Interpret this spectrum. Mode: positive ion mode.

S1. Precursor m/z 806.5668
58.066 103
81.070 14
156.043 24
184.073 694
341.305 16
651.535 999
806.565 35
Fragments are those of a phosphatidylcholine. Mass fits PC 38:6, C46H80NO8P, as [M+H]+. Only the total of carbons and double bonds is known. It comes off at 18.2 min.
Peak formulas, by exact mass: 58.066 C3H8N+ | 651.535 C43H71O4+ | 806.565 C46H81NO8P+ (precursor)

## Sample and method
Species: Mus musculus
Mass spectrometer: Q Exactive
Sample metadata: material: whole brain; extract: chloroform lipid extract, 3x diluted; genotype: wild type
Study: MetaboLights MTBLS378 - GNPS FDR-controlled metabolite annotation for high-resolution imaging mass spectrometry imaging MS (LC-MS assay)
